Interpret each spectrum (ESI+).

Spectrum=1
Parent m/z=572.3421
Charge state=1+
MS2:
146.1030 4%
159.0916 4%
169.1335 59% [C9H17N2O+]
183.1447 6%
195.1177 10% [C15H15+]
197.1282 39% [C10H17N2O2+]
198.1299 5%
217.1320 17%
218.1328 6%
219.1462 4%
245.1260 30%
279.1669 15% [C10H23N4O5+]
294.1824 8%
342.1934 9% [C18H24N5O2+]
360.1864 17% [C14H26N5O6+]
376.2245 24%
376.2702 7%
377.2316 17%
378.2102 5%
413.2489 5%
436.2141 4%
455.2612 4%
455.3171 4%
473.2762 100% [C25H37N4O5+ (C5H9NO lost)]
474.2741 30% [C29H36N3O3+ (CH10N2O3 lost)]
475.2692 5% [C28H35N4O3+ (C2H11NO3 lost)]
475.3212 5%
555.3323 4%
$$$$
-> Ion C30H46N5O6+, likely [M+H]+ of C30H45N5O6; structure open. Elutes at 259 s.
Ranked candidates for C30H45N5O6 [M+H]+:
- CC(C)CC(NC(=O)C(Cc1ccccc1)NC(=O)C1CCCN1C(=O)C1CCCN1C(=O)C(N)C(C)C)C(=O)O 0.45
- CCC(C)C(NC(=O)C(Cc1ccccc1)NC(=O)C1CCCN1C(=O)C1CCCN1C(=O)C(N)C(C)C)C(=O)O (in silico) 0.04
- not listed 0.51

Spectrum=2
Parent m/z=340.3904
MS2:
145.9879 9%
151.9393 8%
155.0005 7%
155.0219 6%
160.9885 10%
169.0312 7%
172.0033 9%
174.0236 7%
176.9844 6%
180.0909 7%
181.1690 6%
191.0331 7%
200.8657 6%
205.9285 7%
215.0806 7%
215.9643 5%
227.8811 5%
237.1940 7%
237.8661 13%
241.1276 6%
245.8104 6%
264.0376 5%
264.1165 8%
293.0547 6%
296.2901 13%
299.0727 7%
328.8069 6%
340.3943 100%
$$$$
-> Unknown. Elutes at 588 s.

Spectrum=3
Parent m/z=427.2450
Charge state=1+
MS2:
167.1045 95% [C8H16NaO2+]
168.1078 9%
171.0072 15%
189.0162 70% [C8H6NaO4+]
190.0176 5%
207.0264 2%
301.1418 39%
302.1468 6%
315.1207 100% [C16H20NaO5+]
316.1258 14%
317.1308 2%
427.2475 89% [C24H36NaO5+ precursor]
$$$$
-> Ion C24H36NaO5+, likely [M+Na]+ of C24H36O5; structure open. Elutes at 599 s.
Ranked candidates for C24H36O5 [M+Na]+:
- CCCCC(CC)COC(=O)c1ccccc1C(=O)OCC(CC)CCC(C)=O (in silico) 0.08
- 2-O-octanoyl 1-O-octyl benzene-1,2-dicarboxylate, CCCCCCCCOC(=O)c1ccccc1C(=O)OC(=O)CCCCCCC 0.05
- not listed 0.87

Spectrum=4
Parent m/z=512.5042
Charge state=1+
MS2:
228.2336 4%
256.2639 100% [C16H34NO+]
257.2672 19%
274.2753 8% [C16H36NO2+]
283.2634 97% [C18H35O2+]
284.2666 17%
285.2692 3%
311.2959 4%
512.5047 55% [C32H66NO3+ precursor]
$$$$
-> Ion formula C32H66NO3+; adduct and structure open. Elutes at 646 s.

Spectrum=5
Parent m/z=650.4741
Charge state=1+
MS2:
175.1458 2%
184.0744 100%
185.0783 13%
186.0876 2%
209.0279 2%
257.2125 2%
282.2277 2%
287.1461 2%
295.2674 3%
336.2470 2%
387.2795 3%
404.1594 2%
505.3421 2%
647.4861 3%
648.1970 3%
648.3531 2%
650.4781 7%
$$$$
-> PC 26:0, C34H68NO8P, [M+H]+; phosphatidylcholine by its class-specific fragments. Elutes at 695 s.

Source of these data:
Study design: Pseudomonas psychrophila JB418 was grown on 10% cheese curd agar and extracted with acetonitrile for LC-MS/MS. Individual biological replicates, a pooled replicate, medium controls and solvent blanks were analysed.
Extract: acetonitrile
Method: Bruker compact qTOF, 90% methanol
Run type: medium control
Medium: 10% cheese curd agar
Data set: 20200311 Pseudomonas psychrophila sp JB418 MS2
Keywords: Pseudomonas psychrophila
